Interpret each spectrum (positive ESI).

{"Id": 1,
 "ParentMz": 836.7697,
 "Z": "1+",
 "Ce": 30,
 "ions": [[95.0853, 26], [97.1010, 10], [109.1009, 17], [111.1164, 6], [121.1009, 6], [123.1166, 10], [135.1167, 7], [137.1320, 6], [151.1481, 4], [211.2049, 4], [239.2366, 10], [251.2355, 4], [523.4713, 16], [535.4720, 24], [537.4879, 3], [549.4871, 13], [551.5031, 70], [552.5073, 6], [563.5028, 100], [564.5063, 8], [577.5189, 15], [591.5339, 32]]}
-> triacylglycerol; TG 49:1; C52H98O6; [M+NH4]+. Retention 21.1 min.
Assigned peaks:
- 95.0853: C7H11+
- 97.1010: C7H13+
- 109.1009: C8H13+
- 111.1164: C8H15+
- 121.1009: C9H13+
- 123.1166: C9H15+
- 135.1167: C10H15+
- 137.1320: C10H17+
- 151.1481: C11H19+
- 211.2049: C14H27O+
- 239.2366: C16H31O+
- 523.4713: C33H63O4+
- 535.4720: C34H63O4+
- 549.4871: C35H65O4+
- 551.5031: C35H67O4+
- 563.5028: C36H67O4+
- 577.5189: C37H69O4+
- 591.5339: C38H71O4+

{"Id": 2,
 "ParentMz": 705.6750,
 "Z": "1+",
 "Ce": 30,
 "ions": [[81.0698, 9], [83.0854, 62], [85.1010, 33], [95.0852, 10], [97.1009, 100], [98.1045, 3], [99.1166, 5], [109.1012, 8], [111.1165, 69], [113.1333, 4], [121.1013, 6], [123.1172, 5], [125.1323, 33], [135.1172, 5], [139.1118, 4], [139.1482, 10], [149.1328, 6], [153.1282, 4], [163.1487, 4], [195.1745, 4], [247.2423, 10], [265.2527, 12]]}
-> Ion formula probably C46H89O4+. Retention 20.7 min.
Assigned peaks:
- 81.0698: C6H9+
- 83.0854: C6H11+
- 85.1010: C6H13+
- 95.0852: C7H11+
- 97.1009: C7H13+
- 99.1166: C7H15+
- 109.1012: C8H13+
- 111.1165: C8H15+
- 121.1013: C9H13+
- 123.1172: C9H15+
- 125.1323: C9H17+
- 135.1172: C10H15+
- 139.1118: C9H15O+
- 139.1482: C10H19+
- 149.1328: C11H17+
- 247.2423: C18H31+
- 265.2527: C18H33O+

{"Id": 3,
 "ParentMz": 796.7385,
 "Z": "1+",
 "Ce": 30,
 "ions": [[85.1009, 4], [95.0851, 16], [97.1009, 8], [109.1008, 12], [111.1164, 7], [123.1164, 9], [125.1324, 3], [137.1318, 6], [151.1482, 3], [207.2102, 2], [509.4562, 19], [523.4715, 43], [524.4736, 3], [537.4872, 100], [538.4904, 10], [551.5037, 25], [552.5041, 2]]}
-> triacylglycerol; TG 46:0; C49H94O6; [M+NH4]+. Retention 20.8 min.
Assigned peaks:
- 85.1009: C6H13+
- 95.0851: C7H11+
- 97.1009: C7H13+
- 109.1008: C8H13+
- 111.1164: C8H15+
- 123.1164: C9H15+
- 137.1318: C10H17+
- 509.4562: C32H61O4+
- 523.4715: C33H63O4+
- 537.4872: C34H65O4+
- 551.5037: C35H67O4+

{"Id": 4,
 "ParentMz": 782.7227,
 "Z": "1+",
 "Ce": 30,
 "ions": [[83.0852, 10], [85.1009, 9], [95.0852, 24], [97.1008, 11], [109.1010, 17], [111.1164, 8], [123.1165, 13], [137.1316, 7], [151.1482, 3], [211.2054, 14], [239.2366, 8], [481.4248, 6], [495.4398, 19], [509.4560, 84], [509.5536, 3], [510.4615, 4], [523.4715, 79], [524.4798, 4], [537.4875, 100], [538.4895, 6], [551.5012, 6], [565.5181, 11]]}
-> Level 3: TG 45:0 | C48H92O6 | [M+NH4]+. Retention 20.8 min.
Assigned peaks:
- 83.0852: C6H11+
- 85.1009: C6H13+
- 95.0852: C7H11+
- 97.1008: C7H13+
- 109.1010: C8H13+
- 111.1164: C8H15+
- 123.1165: C9H15+
- 137.1316: C10H17+
- 211.2054: C14H27O+
- 239.2366: C16H31O+
- 481.4248: C30H57O4+
- 495.4398: C31H59O4+
- 509.4560: C32H61O4+
- 523.4715: C33H63O4+
- 537.4875: C34H65O4+
- 551.5012: C35H67O4+
- 565.5181: C36H69O4+

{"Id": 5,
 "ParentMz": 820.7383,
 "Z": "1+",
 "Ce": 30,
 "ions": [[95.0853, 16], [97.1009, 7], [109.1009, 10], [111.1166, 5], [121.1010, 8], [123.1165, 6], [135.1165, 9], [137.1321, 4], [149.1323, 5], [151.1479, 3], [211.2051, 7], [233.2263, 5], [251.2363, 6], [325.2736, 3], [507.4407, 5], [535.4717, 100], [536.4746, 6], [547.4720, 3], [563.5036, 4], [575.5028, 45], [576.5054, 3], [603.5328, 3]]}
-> Level 3: TG 48:2 | C51H94O6 | [M+NH4]+. Retention 20.8 min.
Assigned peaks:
- 95.0853: C7H11+
- 97.1009: C7H13+
- 109.1009: C8H13+
- 111.1166: C8H15+
- 121.1010: C9H13+
- 123.1165: C9H15+
- 135.1165: C10H15+
- 137.1321: C10H17+
- 149.1323: C11H17+
- 211.2051: C14H27O+
- 233.2263: C17H29+
- 251.2363: C17H31O+
- 507.4407: C32H59O4+
- 535.4717: C34H63O4+
- 575.5028: C37H67O4+

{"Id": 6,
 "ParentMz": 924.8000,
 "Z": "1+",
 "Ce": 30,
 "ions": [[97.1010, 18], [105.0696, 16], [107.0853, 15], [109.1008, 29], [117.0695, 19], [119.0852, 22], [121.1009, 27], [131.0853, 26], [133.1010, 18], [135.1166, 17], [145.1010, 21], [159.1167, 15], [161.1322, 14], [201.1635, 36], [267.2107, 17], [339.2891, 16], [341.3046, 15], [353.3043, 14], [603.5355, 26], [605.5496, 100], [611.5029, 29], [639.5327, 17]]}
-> Composition C59H106NO6+; not identified further. Likely class: Glycerolipids. Retention 21.0 min.
Assigned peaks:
- 97.1010: C7H13+
- 105.0696: C8H9+
- 107.0853: C8H11+
- 109.1008: C8H13+
- 117.0695: C9H9+
- 119.0852: C9H11+
- 121.1009: C9H13+
- 131.0853: C10H11+
- 133.1010: C10H13+
- 135.1166: C10H15+
- 145.1010: C11H13+
- 159.1167: C12H15+
- 161.1322: C12H17+
- 201.1635: C15H21+
- 267.2107: C20H27+
- 339.2891: C21H39O3+
- 341.3046: C21H41O3+
- 353.3043: C22H41O3+
- 603.5355: C42H69NO+•
- 605.5496: C39H73O4+
- 611.5029: C40H67O4+
- 639.5327: C42H71O4+

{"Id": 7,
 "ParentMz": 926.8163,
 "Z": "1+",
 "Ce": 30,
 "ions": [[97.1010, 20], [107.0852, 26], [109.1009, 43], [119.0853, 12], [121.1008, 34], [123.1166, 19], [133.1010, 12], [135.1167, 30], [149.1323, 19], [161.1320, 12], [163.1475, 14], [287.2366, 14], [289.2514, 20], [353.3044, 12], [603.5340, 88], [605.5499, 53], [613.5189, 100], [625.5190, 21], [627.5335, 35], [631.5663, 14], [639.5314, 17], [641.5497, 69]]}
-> Lipid: TG 56:5 (C59H104O6, [M+NH4]+). Retention 21.1 min.
Assigned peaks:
- 97.1010: C7H13+
- 107.0852: C8H11+
- 109.1009: C8H13+
- 119.0853: C9H11+
- 121.1008: C9H13+
- 123.1166: C9H15+
- 133.1010: C10H13+
- 135.1167: C10H15+
- 149.1323: C11H17+
- 161.1320: C12H17+
- 163.1475: C12H19+
- 287.2366: C20H31O+
- 289.2514: C20H33O+
- 353.3044: C22H41O3+
- 603.5340: C39H71O4+
- 605.5499: C39H73O4+
- 613.5189: C40H69O4+
- 625.5190: C41H69O4+
- 627.5335: C41H71O4+
- 631.5663: C41H75O4+
- 641.5497: C42H73O4+

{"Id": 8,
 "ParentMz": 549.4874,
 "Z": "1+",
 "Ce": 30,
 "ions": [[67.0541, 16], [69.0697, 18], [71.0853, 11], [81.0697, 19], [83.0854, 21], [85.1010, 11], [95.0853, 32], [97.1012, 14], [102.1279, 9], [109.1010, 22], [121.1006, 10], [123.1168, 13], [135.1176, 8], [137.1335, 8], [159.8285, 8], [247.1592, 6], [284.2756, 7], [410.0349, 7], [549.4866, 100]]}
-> Composition C35H65O4+; not identified further. Likely class: Glycerolipids. Retention 20.9 min.
Assigned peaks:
- 67.0541: C5H7+
- 69.0697: C5H9+
- 71.0853: C5H11+
- 81.0697: C6H9+
- 83.0854: C6H11+
- 85.1010: C6H13+
- 95.0853: C7H11+
- 97.1012: C7H13+
- 109.1010: C8H13+
- 121.1006: C9H13+
- 123.1168: C9H15+
- 549.4866: C35H65O4+ (precursor)

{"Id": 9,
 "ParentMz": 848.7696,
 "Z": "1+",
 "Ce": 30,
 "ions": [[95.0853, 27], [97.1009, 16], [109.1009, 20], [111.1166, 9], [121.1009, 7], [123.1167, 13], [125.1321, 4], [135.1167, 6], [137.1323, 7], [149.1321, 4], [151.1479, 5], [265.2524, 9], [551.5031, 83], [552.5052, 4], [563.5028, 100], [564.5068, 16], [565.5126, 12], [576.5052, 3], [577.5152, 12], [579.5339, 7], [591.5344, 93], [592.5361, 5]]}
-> C53H102NO6+; most likely C53H98O6 as [M+NH4]+. No structure assigned. Likely class: Glycerolipids. Retention 21.1 min.
Assigned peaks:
- 95.0853: C7H11+
- 97.1009: C7H13+
- 109.1009: C8H13+
- 111.1166: C8H15+
- 121.1009: C9H13+
- 123.1167: C9H15+
- 135.1167: C10H15+
- 137.1323: C10H17+
- 151.1479: C11H19+
- 265.2524: C18H33O+
- 551.5031: C35H67O4+
- 563.5028: C36H67O4+
- 579.5339: C37H71O4+
- 591.5344: C38H71O4+

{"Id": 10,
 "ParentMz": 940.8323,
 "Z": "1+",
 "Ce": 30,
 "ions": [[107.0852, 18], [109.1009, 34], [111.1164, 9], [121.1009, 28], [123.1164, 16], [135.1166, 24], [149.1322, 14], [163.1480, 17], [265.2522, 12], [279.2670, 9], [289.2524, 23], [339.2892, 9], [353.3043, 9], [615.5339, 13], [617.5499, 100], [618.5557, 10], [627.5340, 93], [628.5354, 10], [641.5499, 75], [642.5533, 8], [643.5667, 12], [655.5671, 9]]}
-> Lipid: TG 57:5 (C60H106O6, [M+NH4]+). Retention 21.1 min.
Assigned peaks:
- 107.0852: C8H11+
- 109.1009: C8H13+
- 111.1164: C8H15+
- 121.1009: C9H13+
- 123.1164: C9H15+
- 135.1166: C10H15+
- 149.1322: C11H17+
- 163.1480: C12H19+
- 265.2522: C18H33O+
- 279.2670: C19H35O+
- 289.2524: C20H33O+
- 339.2892: C21H39O3+
- 353.3043: C22H41O3+
- 615.5339: C40H71O4+
- 617.5499: C40H73O4+
- 627.5340: C41H71O4+
- 641.5499: C42H73O4+

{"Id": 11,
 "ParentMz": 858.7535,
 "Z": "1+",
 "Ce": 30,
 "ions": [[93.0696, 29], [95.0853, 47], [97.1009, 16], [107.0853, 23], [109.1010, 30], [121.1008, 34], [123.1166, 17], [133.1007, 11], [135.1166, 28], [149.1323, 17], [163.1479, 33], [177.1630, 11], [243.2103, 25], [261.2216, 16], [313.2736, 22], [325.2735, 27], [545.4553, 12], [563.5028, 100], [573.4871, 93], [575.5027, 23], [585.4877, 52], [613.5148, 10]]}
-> C54H100NO6+; most likely C54H96O6 as [M+NH4]+. No structure assigned. Likely class: Glycerolipids. Retention 20.8 min.
Assigned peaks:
- 93.0696: C7H9+
- 95.0853: C7H11+
- 97.1009: C7H13+
- 107.0853: C8H11+
- 109.1010: C8H13+
- 121.1008: C9H13+
- 123.1166: C9H15+
- 133.1007: C10H13+
- 135.1166: C10H15+
- 149.1323: C11H17+
- 163.1479: C12H19+
- 177.1630: C13H21+
- 243.2103: C18H27+
- 261.2216: C18H29O+
- 313.2736: C19H37O3+
- 325.2735: C20H37O3+
- 545.4553: C35H61O4+
- 563.5028: C36H67O4+
- 573.4871: C37H65O4+
- 575.5027: C37H67O4+
- 585.4877: C38H65O4+

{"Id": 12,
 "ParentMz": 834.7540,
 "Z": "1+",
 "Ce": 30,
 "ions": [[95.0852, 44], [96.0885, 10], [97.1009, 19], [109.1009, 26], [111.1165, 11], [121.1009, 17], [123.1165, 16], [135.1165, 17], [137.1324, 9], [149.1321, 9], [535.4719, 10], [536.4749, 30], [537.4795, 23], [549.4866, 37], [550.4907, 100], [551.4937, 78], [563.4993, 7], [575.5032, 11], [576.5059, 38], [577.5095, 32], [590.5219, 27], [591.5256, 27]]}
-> Lipid: TG 49:2 (C52H96O6, [M+NH4]+). Retention 20.9 min.
Assigned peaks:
- 95.0852: C7H11+
- 97.1009: C7H13+
- 109.1009: C8H13+
- 111.1165: C8H15+
- 121.1009: C9H13+
- 123.1165: C9H15+
- 135.1165: C10H15+
- 137.1324: C10H17+
- 149.1321: C11H17+
- 535.4719: C34H63O4+
- 549.4866: C35H65O4+
- 575.5032: C37H67O4+

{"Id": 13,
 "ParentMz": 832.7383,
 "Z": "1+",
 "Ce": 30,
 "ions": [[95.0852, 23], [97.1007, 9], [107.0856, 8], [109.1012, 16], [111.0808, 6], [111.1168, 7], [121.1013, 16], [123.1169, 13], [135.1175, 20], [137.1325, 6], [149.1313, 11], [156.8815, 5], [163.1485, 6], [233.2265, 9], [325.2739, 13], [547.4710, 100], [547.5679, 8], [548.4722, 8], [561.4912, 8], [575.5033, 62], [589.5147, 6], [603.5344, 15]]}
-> Level 3: TG 49:3 | C52H94O6 | [M+NH4]+. Sum composition; the individual chains are not resolved. Retention 20.8 min.
Assigned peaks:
- 95.0852: C7H11+
- 97.1007: C7H13+
- 107.0856: C8H11+
- 109.1012: C8H13+
- 111.0808: C7H11O+
- 111.1168: C8H15+
- 121.1013: C9H13+
- 123.1169: C9H15+
- 135.1175: C10H15+
- 137.1325: C10H17+
- 149.1313: C11H17+
- 163.1485: C12H19+
- 233.2265: C17H29+
- 325.2739: C20H37O3+
- 547.4710: C35H63O4+
- 575.5033: C37H67O4+
- 603.5344: C39H71O4+

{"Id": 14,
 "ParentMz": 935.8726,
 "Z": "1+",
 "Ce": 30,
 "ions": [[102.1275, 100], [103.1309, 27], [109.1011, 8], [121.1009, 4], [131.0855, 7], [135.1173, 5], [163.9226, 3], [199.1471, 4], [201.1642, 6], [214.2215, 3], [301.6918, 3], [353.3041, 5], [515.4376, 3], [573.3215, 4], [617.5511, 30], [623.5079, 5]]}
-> Composition C58H115N2O6+; not identified further. Another ion of the same compound would help confirm this. Retention 20.9 min.
Assigned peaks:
- 102.1275: C6H16N+
- 109.1011: C8H13+
- 121.1009: C9H13+
- 131.0855: C10H11+
- 135.1173: C10H15+
- 201.1642: C15H21+
- 353.3041: C22H41O3+

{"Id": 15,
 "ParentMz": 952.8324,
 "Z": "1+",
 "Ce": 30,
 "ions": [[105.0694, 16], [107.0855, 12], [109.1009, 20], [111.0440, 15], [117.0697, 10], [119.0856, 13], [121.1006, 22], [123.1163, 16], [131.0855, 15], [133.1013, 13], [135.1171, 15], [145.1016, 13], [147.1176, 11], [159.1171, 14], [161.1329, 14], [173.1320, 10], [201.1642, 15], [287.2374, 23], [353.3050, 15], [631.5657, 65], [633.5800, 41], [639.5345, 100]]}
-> C61H110NO6+; most likely C61H106O6 as [M+NH4]+. No structure assigned. Likely class: Glycerolipids. Retention 21.1 min.
Assigned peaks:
- 105.0694: C8H9+
- 107.0855: C8H11+
- 109.1009: C8H13+
- 111.0440: C6H7O2+
- 117.0697: C9H9+
- 119.0856: C9H11+
- 121.1006: C9H13+
- 123.1163: C9H15+
- 131.0855: C10H11+
- 133.1013: C10H13+
- 135.1171: C10H15+
- 145.1016: C11H13+
- 159.1171: C12H15+
- 161.1329: C12H17+
- 173.1320: C13H17+
- 201.1642: C15H21+
- 353.3050: C22H41O3+
- 631.5657: C41H75O4+
- 633.5800: C41H77O4+
- 639.5345: C42H71O4+

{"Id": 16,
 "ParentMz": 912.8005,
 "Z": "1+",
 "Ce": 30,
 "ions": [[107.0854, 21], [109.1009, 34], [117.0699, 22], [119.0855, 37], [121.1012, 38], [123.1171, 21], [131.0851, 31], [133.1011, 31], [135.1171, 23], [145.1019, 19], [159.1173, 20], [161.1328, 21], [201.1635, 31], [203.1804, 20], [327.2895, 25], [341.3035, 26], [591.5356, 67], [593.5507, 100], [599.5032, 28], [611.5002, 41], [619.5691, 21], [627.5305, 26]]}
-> Composition C58H106NO6+; not identified further. Likely class: Glycerolipids. Retention 21.1 min.
Assigned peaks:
- 107.0854: C8H11+
- 109.1009: C8H13+
- 117.0699: C9H9+
- 119.0855: C9H11+
- 121.1012: C9H13+
- 123.1171: C9H15+
- 131.0851: C10H11+
- 133.1011: C10H13+
- 135.1171: C10H15+
- 145.1019: C11H13+
- 159.1173: C12H15+
- 161.1328: C12H17+
- 201.1635: C15H21+
- 327.2895: C20H39O3+
- 341.3035: C21H41O3+
- 591.5356: C41H69NO+•
- 593.5507: C38H73O4+
- 599.5032: C39H67O4+
- 619.5691: C43H73NO+•

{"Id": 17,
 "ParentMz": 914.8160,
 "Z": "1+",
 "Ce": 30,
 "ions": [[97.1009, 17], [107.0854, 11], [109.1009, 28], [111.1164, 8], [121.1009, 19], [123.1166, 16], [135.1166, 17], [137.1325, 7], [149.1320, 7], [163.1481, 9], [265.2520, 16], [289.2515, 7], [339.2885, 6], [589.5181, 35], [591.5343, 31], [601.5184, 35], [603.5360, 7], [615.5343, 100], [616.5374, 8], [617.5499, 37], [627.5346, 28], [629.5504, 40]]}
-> [M+NH4]+ of TG 55:4, C58H104O6 (rule-based lipid annotation). Retention 21.1 min.
Assigned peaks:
- 97.1009: C7H13+
- 107.0854: C8H11+
- 109.1009: C8H13+
- 111.1164: C8H15+
- 121.1009: C9H13+
- 123.1166: C9H15+
- 135.1166: C10H15+
- 137.1325: C10H17+
- 149.1320: C11H17+
- 163.1481: C12H19+
- 265.2520: C18H33O+
- 289.2515: C20H33O+
- 339.2885: C21H39O3+
- 589.5181: C38H69O4+
- 591.5343: C38H71O4+
- 601.5184: C39H69O4+
- 615.5343: C40H71O4+
- 617.5499: C40H73O4+
- 627.5346: C41H71O4+
- 629.5504: C41H73O4+

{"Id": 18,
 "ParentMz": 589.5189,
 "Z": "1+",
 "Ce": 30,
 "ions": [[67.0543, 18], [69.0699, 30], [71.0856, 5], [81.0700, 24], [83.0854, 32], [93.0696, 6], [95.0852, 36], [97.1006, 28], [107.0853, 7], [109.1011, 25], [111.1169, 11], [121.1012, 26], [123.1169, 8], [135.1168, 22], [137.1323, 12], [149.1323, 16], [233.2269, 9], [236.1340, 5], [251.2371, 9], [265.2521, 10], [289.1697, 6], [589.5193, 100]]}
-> Composition C38H69O4+; not identified further. Likely class: Glycerolipids. Retention 21.1 min.
Assigned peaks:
- 67.0543: C5H7+
- 69.0699: C5H9+
- 71.0856: C5H11+
- 81.0700: C6H9+
- 83.0854: C6H11+
- 93.0696: C7H9+
- 95.0852: C7H11+
- 97.1006: C7H13+
- 107.0853: C8H11+
- 109.1011: C8H13+
- 111.1169: C8H15+
- 121.1012: C9H13+
- 123.1169: C9H15+
- 135.1168: C10H15+
- 137.1323: C10H17+
- 149.1323: C11H17+
- 251.2371: C17H31O+
- 265.2521: C18H33O+
- 589.5193: C38H69O4+ (precursor)

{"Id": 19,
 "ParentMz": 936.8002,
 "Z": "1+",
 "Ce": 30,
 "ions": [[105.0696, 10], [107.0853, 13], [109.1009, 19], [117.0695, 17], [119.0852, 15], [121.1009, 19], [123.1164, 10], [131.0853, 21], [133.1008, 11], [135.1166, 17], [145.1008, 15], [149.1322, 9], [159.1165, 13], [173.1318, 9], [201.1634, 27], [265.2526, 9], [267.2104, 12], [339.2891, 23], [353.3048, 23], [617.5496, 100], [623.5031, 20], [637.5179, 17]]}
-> [M+NH4]+ of TG 57:7, C60H102O6 (rule-based lipid annotation). Retention 20.9 min.
Assigned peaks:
- 105.0696: C8H9+
- 107.0853: C8H11+
- 109.1009: C8H13+
- 117.0695: C9H9+
- 119.0852: C9H11+
- 121.1009: C9H13+
- 123.1164: C9H15+
- 131.0853: C10H11+
- 133.1008: C10H13+
- 135.1166: C10H15+
- 145.1008: C11H13+
- 149.1322: C11H17+
- 159.1165: C12H15+
- 173.1318: C13H17+
- 201.1634: C15H21+
- 265.2526: C18H33O+
- 267.2104: C20H27+
- 339.2891: C21H39O3+
- 353.3048: C22H41O3+
- 617.5496: C40H73O4+
- 623.5031: C41H67O4+
- 637.5179: C42H69O4+

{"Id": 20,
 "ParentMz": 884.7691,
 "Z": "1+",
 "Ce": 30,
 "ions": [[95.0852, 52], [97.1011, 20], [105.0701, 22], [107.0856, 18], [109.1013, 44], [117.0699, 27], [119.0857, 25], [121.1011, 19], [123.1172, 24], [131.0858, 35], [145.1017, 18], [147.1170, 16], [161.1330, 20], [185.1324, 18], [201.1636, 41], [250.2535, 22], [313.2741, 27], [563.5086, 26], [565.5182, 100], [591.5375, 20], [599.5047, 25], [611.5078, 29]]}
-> Ion formula probably C56H102NO6+. Retention 20.9 min.
Assigned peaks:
- 95.0852: C7H11+
- 97.1011: C7H13+
- 105.0701: C8H9+
- 107.0856: C8H11+
- 109.1013: C8H13+
- 117.0699: C9H9+
- 119.0857: C9H11+
- 121.1011: C9H13+
- 123.1172: C9H15+
- 131.0858: C10H11+
- 145.1017: C11H13+
- 147.1170: C11H15+
- 161.1330: C12H17+
- 185.1324: C14H17+
- 201.1636: C15H21+
- 565.5182: C36H69O4+
- 591.5375: C41H69NO+•

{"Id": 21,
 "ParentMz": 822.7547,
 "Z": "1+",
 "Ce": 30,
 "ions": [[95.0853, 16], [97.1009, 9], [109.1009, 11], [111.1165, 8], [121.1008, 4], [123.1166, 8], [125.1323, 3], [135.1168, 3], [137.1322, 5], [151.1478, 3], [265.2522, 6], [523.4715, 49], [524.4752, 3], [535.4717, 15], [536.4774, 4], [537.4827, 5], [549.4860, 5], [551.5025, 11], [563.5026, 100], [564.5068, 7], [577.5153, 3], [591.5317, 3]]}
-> triacylglycerol; TG 48:1; C51H96O6; [M+NH4]+. Retention 20.9 min.
Assigned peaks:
- 95.0853: C7H11+
- 97.1009: C7H13+
- 109.1009: C8H13+
- 111.1165: C8H15+
- 123.1166: C9H15+
- 137.1322: C10H17+
- 265.2522: C18H33O+
- 523.4715: C33H63O4+
- 535.4717: C34H63O4+
- 549.4860: C35H65O4+
- 551.5025: C35H67O4+
- 563.5026: C36H67O4+

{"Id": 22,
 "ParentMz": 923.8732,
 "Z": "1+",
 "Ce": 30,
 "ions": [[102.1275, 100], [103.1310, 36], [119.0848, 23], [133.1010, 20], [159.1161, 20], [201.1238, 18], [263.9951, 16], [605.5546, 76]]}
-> Composition C57H115N2O6+; not identified further. Another ion of the same compound would help confirm this. Retention 21.0 min.
Assigned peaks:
- 102.1275: C6H16N+
- 119.0848: C9H11+
- 133.1010: C10H13+
- 159.1161: C12H15+
- 201.1238: C9H17N2O3+

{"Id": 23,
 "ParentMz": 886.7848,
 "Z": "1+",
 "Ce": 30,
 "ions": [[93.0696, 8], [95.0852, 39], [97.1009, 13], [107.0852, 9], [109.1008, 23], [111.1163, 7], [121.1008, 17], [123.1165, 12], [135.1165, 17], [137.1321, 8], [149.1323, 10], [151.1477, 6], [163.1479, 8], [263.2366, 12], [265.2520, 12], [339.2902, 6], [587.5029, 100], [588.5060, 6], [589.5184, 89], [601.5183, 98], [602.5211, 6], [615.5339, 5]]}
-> Level 3: TG 53:4 | C56H100O6 | [M+NH4]+. Retention 20.9 min.
Assigned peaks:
- 93.0696: C7H9+
- 95.0852: C7H11+
- 97.1009: C7H13+
- 107.0852: C8H11+
- 109.1008: C8H13+
- 111.1163: C8H15+
- 121.1008: C9H13+
- 123.1165: C9H15+
- 135.1165: C10H15+
- 137.1321: C10H17+
- 149.1323: C11H17+
- 151.1477: C11H19+
- 163.1479: C12H19+
- 263.2366: C18H31O+
- 265.2520: C18H33O+
- 587.5029: C38H67O4+
- 589.5184: C38H69O4+
- 601.5183: C39H69O4+
- 615.5339: C40H71O4+

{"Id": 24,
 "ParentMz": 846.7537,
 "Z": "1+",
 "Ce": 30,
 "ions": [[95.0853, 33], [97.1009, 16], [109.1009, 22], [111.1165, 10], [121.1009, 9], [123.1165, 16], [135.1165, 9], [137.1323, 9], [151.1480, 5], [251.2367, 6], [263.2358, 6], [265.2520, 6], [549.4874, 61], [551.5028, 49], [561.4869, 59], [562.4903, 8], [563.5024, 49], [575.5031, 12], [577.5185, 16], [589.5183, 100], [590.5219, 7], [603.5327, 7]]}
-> triacylglycerol; TG 50:3; C53H96O6; [M+NH4]+. Retention 20.9 min.
Assigned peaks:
- 95.0853: C7H11+
- 97.1009: C7H13+
- 109.1009: C8H13+
- 111.1165: C8H15+
- 121.1009: C9H13+
- 123.1165: C9H15+
- 135.1165: C10H15+
- 137.1323: C10H17+
- 151.1480: C11H19+
- 251.2367: C17H31O+
- 263.2358: C18H31O+
- 265.2520: C18H33O+
- 549.4874: C35H65O4+
- 551.5028: C35H67O4+
- 561.4869: C36H65O4+
- 563.5024: C36H67O4+
- 575.5031: C37H67O4+
- 577.5185: C37H69O4+
- 589.5183: C38H69O4+
- 603.5327: C39H71O4+

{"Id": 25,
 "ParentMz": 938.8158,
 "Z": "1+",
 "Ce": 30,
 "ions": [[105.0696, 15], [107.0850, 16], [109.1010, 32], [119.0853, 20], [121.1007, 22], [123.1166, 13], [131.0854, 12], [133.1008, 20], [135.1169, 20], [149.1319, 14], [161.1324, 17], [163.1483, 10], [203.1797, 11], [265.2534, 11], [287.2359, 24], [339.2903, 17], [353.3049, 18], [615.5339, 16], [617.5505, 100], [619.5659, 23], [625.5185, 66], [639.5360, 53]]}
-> [M+NH4]+ of TG 57:6, C60H104O6 (rule-based lipid annotation). Retention 21.0 min.
Assigned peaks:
- 105.0696: C8H9+
- 107.0850: C8H11+
- 109.1010: C8H13+
- 119.0853: C9H11+
- 121.1007: C9H13+
- 123.1166: C9H15+
- 131.0854: C10H11+
- 133.1008: C10H13+
- 135.1169: C10H15+
- 149.1319: C11H17+
- 161.1324: C12H17+
- 163.1483: C12H19+
- 203.1797: C15H23+
- 287.2359: C20H31O+
- 353.3049: C22H41O3+
- 615.5339: C40H71O4+
- 617.5505: C40H73O4+
- 619.5659: C40H75O4+
- 625.5185: C41H69O4+

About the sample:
Sample origin: Caenorhabditis elegans
Mass spectrometer: Thermo Orbitrap ID-X Tribrid
Method: positive mode lipidomics, C18
Genotype: wild type
Material: whole worms (day 1 adults)
Time: day 1 adult
Medium: NGM plates with OP50, 51 mM NaCl
This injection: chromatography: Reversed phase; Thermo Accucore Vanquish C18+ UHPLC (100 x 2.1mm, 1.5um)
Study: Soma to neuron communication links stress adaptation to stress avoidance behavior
